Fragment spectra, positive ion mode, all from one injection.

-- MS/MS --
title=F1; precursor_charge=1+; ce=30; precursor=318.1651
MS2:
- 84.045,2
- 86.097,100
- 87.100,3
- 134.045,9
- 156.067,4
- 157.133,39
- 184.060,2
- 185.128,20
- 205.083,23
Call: C13H24N3O6+; most likely C13H23N3O6 as [M+H]+. No structure assigned. (p = 0.98). Elutes at 3.5 min.
Peak assignments: m/z 86.097 C5H12N+; m/z 134.045 C4H8NO4+; m/z 157.133 C8H17N2O+; m/z 205.083 C7H13N2O5+

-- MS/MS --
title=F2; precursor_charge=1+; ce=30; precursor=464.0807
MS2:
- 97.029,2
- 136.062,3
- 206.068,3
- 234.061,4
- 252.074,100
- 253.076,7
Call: [M+H]+, C14H18N5O11P, O=C(O)CC(Nc1ncnc2c1ncn2C1OC(COP(=O)(O)O)C(O)C1O)C(=O)O, 2-[[9-[(2S,3S,4R,5R)-3,4-dihydroxy-5-(phosphonooxymethyl)oxolan-2-yl]purin-6-yl]amino]butanedioic acid [level 2]. Compound class: Nucleosides, nucleotides, and analogues > Purine nucleotides. Elutes at 3.5 min.
Peak assignments: m/z 97.029 C5H5O2+; m/z 136.062 C5H6N5+ protonated adenine; m/z 206.068 C8H8N5O2+

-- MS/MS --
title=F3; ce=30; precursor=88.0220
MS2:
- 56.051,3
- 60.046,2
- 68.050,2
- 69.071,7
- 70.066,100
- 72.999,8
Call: Unassigned. Elutes at 3.6 min.

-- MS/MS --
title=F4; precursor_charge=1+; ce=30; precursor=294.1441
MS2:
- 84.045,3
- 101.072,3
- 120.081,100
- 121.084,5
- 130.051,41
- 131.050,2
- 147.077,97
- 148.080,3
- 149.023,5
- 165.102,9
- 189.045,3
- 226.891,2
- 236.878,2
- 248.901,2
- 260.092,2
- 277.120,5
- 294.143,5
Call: C14H19N3O4, [M+H]+: Phe-Gln or an isomer (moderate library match). NC(=O)CCC(NC(=O)C(N)Cc1ccccc1)C(=O)O. Class: Organic acids and derivatives > Carboxylic acids and derivatives. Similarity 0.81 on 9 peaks. Elutes at 3.6 min.
Peak assignments: m/z 84.045 C4H6NO+; m/z 101.072 C4H9N2O+; m/z 120.081 C8H10N+; m/z 130.051 C5H8NO3+; m/z 131.050 C9H7O+; m/z 147.077 C5H11N2O3+; m/z 165.102 C9H13N2O+; m/z 294.143 C14H20N3O4+ precursor

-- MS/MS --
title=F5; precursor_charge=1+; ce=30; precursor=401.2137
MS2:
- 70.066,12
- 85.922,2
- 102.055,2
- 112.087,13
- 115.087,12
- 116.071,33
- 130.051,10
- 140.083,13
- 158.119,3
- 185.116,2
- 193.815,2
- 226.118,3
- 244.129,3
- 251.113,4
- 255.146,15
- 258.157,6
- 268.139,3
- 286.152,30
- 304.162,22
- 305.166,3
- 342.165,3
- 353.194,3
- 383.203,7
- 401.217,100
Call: C16H29N6O6+; most likely C16H28N6O6 as [M+H]+. No structure assigned. Likely class: Polypeptides. (p = 0.99). Elutes at 3.6 min.
Peak assignments: m/z 70.066 C4H8N+; m/z 102.055 C4H8NO2+; m/z 112.087 C5H10N3+; m/z 115.087 C5H11N2O+; m/z 116.071 C5H10NO2+; m/z 130.051 C5H8NO3+; m/z 140.083 C6H10N3O+; m/z 158.119 C8H16NO2+; m/z 244.129 C10H18N3O4+; m/z 255.146 C11H19N4O3+; m/z 258.157 C10H20N5O3+; m/z 286.152 C11H20N5O4+; m/z 304.162 C11H22N5O5+ (loss of C5H7NO); m/z 353.194 C15H25N6O4+ (loss of CH4O2); m/z 401.217 C16H29N6O6+ precursor

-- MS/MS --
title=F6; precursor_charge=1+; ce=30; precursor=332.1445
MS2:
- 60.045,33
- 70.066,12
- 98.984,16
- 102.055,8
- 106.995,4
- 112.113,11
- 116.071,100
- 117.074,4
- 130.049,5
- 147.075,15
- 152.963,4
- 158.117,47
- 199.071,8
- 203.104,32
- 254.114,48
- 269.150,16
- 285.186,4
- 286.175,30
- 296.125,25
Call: C13H22N3O7+; most likely C13H21N3O7 as [M+H]+. No structure assigned. (p = 1.00). Elutes at 3.7 min.
Peak assignments: m/z 60.045 C2H6NO+; m/z 70.066 C4H8N+; m/z 102.055 C4H8NO2+; m/z 112.113 C7H14N+; m/z 116.071 C5H10NO2+; m/z 130.049 C5H8NO3+; m/z 158.117 C8H16NO2+; m/z 199.071 C8H11N2O4+; m/z 203.104 C8H15N2O4+; m/z 254.114 C11H16N3O4+ (loss of C2H6O3); m/z 296.125 C13H18N3O5+ (loss of 2 H2O)

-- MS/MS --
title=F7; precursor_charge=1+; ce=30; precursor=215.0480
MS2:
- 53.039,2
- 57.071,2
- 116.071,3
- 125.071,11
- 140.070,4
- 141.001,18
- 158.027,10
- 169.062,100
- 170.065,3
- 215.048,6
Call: C8H11N2O3S+; most likely C8H10N2O3S as [M+H]+. No structure assigned. (p = 0.98). Elutes at 3.7 min.
Peak assignments: m/z 125.071 C6H9N2O+ (loss of C2H2O2S); m/z 141.001 C6H5O2S+ (loss of C2H6N2O); m/z 158.027 C6H8NO2S+ (loss of C2H3NO); m/z 169.062 C7H9N2O3+ (loss of CH2S); m/z 215.048 C8H11N2O3S+ precursor
Possible structures for C8H10N2O3S [M+H]+ (probability): 1-(benzenesulfonyl)-3-methylurea, CNC(=O)NS(=O)(=O)c1ccccc1 (0.53); not listed (0.47)

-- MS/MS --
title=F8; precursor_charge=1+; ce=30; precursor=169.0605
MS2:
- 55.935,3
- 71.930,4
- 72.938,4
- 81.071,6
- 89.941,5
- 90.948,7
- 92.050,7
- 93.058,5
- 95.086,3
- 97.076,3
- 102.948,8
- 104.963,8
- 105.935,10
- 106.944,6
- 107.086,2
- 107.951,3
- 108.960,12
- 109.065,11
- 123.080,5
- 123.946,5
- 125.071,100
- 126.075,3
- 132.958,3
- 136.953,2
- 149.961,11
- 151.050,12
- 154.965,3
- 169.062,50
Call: The ion is C7H9N2O3+. May be an in-source fragment. (p = 0.96). Elutes at 3.7 min.
Peak assignments: m/z 81.071 C6H9+ (loss of CN2O3); m/z 92.050 C6H6N+ (loss of CH3NO3); m/z 125.071 C6H9N2O+ (loss of CO2); m/z 151.050 C7H7N2O2+ (loss of H2O); m/z 169.062 C7H9N2O3+ precursor

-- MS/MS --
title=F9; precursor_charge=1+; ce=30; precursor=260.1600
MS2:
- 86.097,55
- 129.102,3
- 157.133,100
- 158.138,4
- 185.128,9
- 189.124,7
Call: C11H22N3O4+; most likely C11H21N3O4 as [M+H]+. No structure assigned. (p = 1.00). Elutes at 3.7 min.
Peak assignments: m/z 86.097 C5H12N+; m/z 157.133 C8H17N2O+; m/z 189.124 C8H17N2O3+ (loss of C3H5NO)
Possible structures for C11H21N3O4 [M+H]+ (probability): Ala-Leu-Gly, CC(C)CC(NC(=O)C(C)N)C(=O)NCC(=O)O (0.34); Ala-Ile-Gly, CCC(C)C(NC(=O)C(C)N)C(=O)NCC(=O)O (0.07); not listed (0.59)

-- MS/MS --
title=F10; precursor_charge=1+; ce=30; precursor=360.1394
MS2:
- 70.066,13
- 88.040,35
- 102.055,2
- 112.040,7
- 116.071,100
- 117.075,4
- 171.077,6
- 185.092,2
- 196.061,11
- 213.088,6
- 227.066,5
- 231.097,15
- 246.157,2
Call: C14H22N3O8+; most likely C14H21N3O8 as [M+H]+. No structure assigned. (p = 1.00). Elutes at 3.8 min.
Peak assignments: m/z 70.066 C4H8N+; m/z 88.040 C3H6NO2+; m/z 112.040 C5H6NO2+; m/z 116.071 C5H10NO2+; m/z 171.077 C7H11N2O3+; m/z 196.061 C9H10NO4+; m/z 213.088 C9H13N2O4+; m/z 227.066 C9H11N2O5+
Possible structures for C14H21N3O8 [M+H]+ (probability): Glu-Asp-Pro, NC(CCC(=O)O)C(=O)NC(CC(=O)O)C(=O)N1CCCC1C(=O)O (0.07); CC(=O)NC(CO)C(=O)NC(CC(=O)O)C(=O)N1CCCC1C(=O)O (in silico) (0.06); not listed (0.87)

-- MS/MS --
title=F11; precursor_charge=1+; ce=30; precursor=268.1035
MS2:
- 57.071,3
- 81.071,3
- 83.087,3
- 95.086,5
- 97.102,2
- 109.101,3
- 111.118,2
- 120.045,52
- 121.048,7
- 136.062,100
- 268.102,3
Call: C10H14N5O4+; most likely C10H13N5O4 as [M+H]+. No structure assigned. (p = 0.96). Elutes at 3.8 min.
Peak assignments: m/z 95.086 C7H11+; m/z 120.045 C7H6NO+; m/z 136.062 C5H6N5+
Possible structures for C10H13N5O4 [M+H]+ (probability): Adenosine, Nc1ncnc2c1ncn2C1OC(CO)C(O)C1O (0.13); not listed (0.87)

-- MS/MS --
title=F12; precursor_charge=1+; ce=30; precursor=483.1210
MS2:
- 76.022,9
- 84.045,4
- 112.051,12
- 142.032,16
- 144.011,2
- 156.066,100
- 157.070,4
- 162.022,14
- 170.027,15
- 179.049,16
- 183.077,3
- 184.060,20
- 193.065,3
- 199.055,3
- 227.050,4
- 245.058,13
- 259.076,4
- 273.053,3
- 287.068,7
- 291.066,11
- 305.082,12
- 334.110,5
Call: C16H27N4O9S2+; most likely C16H26N4O9S2 as [M+H]+. No structure assigned. Likely class: Carboxylic acids and derivatives. (p = 0.98). Elutes at 3.8 min.
Peak assignments: m/z 76.022 C2H6NS+; m/z 84.045 C4H6NO+; m/z 112.051 C4H6N3O+; m/z 142.032 C6H8NOS+; m/z 156.066 C7H10NO3+; m/z 170.027 C7H8NO2S+; m/z 179.049 C5H11N2O3S+; m/z 184.060 C6H8N4O3+•; m/z 291.066 C10H15N2O6S+; m/z 305.082 C11H17N2O6S+
Possible structures for C16H26N4O9S2 [M+H]+ (probability): CC(NC(CCC(=O)NC(CS)C(=O)NCC(=O)O)C(=O)O)C(=O)NC(CS)C(=O)O (in silico) (0.22); not listed (0.78)

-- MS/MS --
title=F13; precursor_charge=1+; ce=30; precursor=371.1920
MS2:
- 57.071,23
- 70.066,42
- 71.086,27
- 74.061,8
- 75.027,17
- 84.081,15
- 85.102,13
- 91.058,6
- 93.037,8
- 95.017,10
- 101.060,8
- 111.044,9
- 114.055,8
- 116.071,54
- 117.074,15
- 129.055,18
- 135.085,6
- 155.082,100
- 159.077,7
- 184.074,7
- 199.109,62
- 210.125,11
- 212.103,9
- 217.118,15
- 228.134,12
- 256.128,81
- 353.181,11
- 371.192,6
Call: C16H27N4O6+; most likely C16H26N4O6 as [M+H]+. No structure assigned. Likely class: Polypeptides. (p = 0.98). Elutes at 3.8 min.
Peak assignments: m/z 57.071 C4H9+; m/z 70.066 C4H8N+; m/z 71.086 C5H11+; m/z 74.061 C3H8NO+; m/z 84.081 C5H10N+; m/z 85.102 C6H13+; m/z 101.060 C5H9O2+; m/z 111.044 C6H7O2+; m/z 114.055 C5H8NO2+; m/z 116.071 C5H10NO2+; m/z 129.055 C6H9O3+; m/z 155.082 C7H11N2O2+; m/z 159.077 C6H11N2O3+; m/z 199.109 C9H15N2O3+; m/z 210.125 C10H16N3O2+; m/z 212.103 C9H14N3O3+; m/z 217.118 C9H17N2O4+; m/z 228.134 C10H18N3O3+; m/z 371.192 C16H27N4O6+ precursor

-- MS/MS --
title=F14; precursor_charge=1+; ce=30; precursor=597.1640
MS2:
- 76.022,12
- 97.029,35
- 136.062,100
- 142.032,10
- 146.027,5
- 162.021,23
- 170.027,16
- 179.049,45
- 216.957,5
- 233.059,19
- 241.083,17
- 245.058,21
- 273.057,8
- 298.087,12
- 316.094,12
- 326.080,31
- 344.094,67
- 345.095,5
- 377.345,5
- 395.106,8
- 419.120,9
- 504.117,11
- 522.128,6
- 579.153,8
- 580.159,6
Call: Formula C21H25FN10O8S ([M+H]+), rings plus double bonds: 14. No structure assigned. Elutes at 3.8 min.
Peak assignments: m/z 76.022 C2H6NS+; m/z 136.062 C5H6N5+; m/z 142.032 C6H8NOS+; m/z 146.027 C5H8NO2S+; m/z 170.027 C7H8NO2S+; m/z 216.957 C2H2FN2O7S+

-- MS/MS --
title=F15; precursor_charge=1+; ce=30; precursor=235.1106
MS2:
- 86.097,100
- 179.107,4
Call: C9H19N2O3S+; most likely C9H18N2O3S as [M+H]+. No structure assigned. Likely class: Carboxylic acids and derivatives. (p = 0.93). Elutes at 3.8 min.
Peak assignments: m/z 86.097 C5H12N+
Possible structures for C9H18N2O3S [M+H]+ (probability): leucylcysteine, CC(C)CC(N)C(=O)NC(CS)C(=O)O (0.19); not listed (0.81)

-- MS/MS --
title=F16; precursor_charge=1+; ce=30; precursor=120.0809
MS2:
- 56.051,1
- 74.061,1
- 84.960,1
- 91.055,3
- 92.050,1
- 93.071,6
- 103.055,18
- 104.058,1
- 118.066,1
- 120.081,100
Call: The ion is C8H10N+. May be an in-source fragment. (p = 1.00). Elutes at 3.9 min.
Peak assignments: m/z 91.055 C7H7+ (loss of CH3N); m/z 93.071 C7H9+ (loss of HCN); m/z 103.055 C8H7+ (loss of NH3); m/z 120.081 C8H10N+ precursor

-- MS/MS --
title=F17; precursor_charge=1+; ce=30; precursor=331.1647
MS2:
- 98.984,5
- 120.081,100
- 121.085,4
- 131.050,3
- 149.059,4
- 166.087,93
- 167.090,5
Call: The ion is C18H23N2O4+. Likely class: Carboxylic acids and derivatives. (p = 1.00). Elutes at 3.9 min.
Peak assignments: m/z 120.081 C8H10N+; m/z 149.059 C9H9O2+; m/z 166.087 C9H12NO2+

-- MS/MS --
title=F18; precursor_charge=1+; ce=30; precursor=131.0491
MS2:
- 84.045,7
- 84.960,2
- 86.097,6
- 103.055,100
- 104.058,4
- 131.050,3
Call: The ion is C9H7O+. (p = 1.00). Elutes at 3.9 min.
Peak assignments: m/z 103.055 C8H7+ (loss of CO); m/z 131.050 C9H7O+ precursor
Possible structures for C9H8O2 [M+H-H2O]+ (probability): Cinnamic acid, O=C(O)C=Cc1ccccc1 (0.30); not listed (0.70)

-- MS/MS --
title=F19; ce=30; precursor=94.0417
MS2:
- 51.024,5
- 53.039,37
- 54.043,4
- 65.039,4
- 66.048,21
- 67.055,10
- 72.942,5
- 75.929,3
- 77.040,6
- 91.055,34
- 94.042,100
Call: No annotation. Elutes at 3.9 min.

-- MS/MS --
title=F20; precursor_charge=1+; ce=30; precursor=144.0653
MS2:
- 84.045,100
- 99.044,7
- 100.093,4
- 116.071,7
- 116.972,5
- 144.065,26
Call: The ion is C6H10NO3+. (p = 1.00). Elutes at 3.9 min.
Peak assignments: m/z 84.045 C4H6NO+ (loss of C2H4O2); m/z 99.044 C5H7O2+ (loss of CH3NO); m/z 116.071 C5H10NO2+ (loss of CO); m/z 144.065 C6H10NO3+ precursor
Possible structures (probability): Methyl L-pyroglutamate, COC(=O)C1CCC(O)=N1 as [M+H]+ (0.06); methyl glutamate, COC(=O)C(N)CCC(=O)O as [M+H-H2O]+ (0.06); Glutamic acid gamma methyl ester, COC(=O)CCC(N)C(=O)O as [M+H-H2O]+ (0.06); not listed (0.82)

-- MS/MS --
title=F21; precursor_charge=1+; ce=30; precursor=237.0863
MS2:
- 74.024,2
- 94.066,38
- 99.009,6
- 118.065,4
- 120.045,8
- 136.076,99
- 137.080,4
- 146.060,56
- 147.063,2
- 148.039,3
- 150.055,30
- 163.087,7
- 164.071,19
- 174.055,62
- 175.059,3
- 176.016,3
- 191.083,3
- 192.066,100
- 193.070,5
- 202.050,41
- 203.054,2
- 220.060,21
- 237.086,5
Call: Putatively Formylkynurenine (C11H12N2O4, [M+H]+): NC(CC(=O)c1ccccc1NC=O)C(=O)O. Belongs to Organic oxygen compounds > Organooxygen compounds. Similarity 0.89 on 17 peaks. Elutes at 3.9 min.
Peak assignments: m/z 74.024 C2H4NO2+; m/z 94.066 C6H8N+; m/z 99.009 C4H3O3+; m/z 118.065 C8H8N+; m/z 120.045 C7H6NO+ (piece *c1ccccc1NC=O); m/z 136.076 C8H10NO+; m/z 146.060 C9H8NO+ (loss of C2H5NO3); m/z 148.039 C8H6NO2+ (piece *C(=O)c1ccccc1NC=O); m/z 150.055 C8H8NO2+ (piece *C(=O)c1ccccc1NC=O); m/z 163.087 C9H11N2O+ (loss of C2H2O3); m/z 164.071 C9H10NO2+ (piece *CC(=O)c1ccccc1NC=O); m/z 191.083 C10H11N2O2+ (loss of CH2O2); m/z 192.066 C10H10NO3+ (loss of CH3NO); m/z 202.050 C11H8NO3+ (loss of H2O + NH3); m/z 237.086 C11H13N2O4+ precursor

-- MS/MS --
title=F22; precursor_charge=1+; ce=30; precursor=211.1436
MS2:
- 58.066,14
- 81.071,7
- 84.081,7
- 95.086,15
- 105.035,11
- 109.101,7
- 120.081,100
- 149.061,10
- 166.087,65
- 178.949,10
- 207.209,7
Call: The ion is C11H19N2O2+. (p = 1.00). Elutes at 4.0 min.
Peak assignments: m/z 58.066 C3H8N+; m/z 81.071 C6H9+; m/z 84.081 C5H10N+; m/z 95.086 C7H11+; m/z 105.035 C7H5O+; m/z 109.101 C8H13+; m/z 120.081 C8H10N+ (loss of C3H9NO2); m/z 166.087 C9H12NO2+ (loss of C2H7N)

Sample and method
Organism or sample type: Homo sapiens
Acquired on: Agilent 6545 QTOF
Sample metadata: extract: 80% methanol; material: breast cancer cells; strain: MDA-MB-231; genotype: control (empty vector); chromatography: Reversed phase; Agilent InfityLab Poroshell 120 SB-C18 (100 x 2.1mm, 2.7um)
Data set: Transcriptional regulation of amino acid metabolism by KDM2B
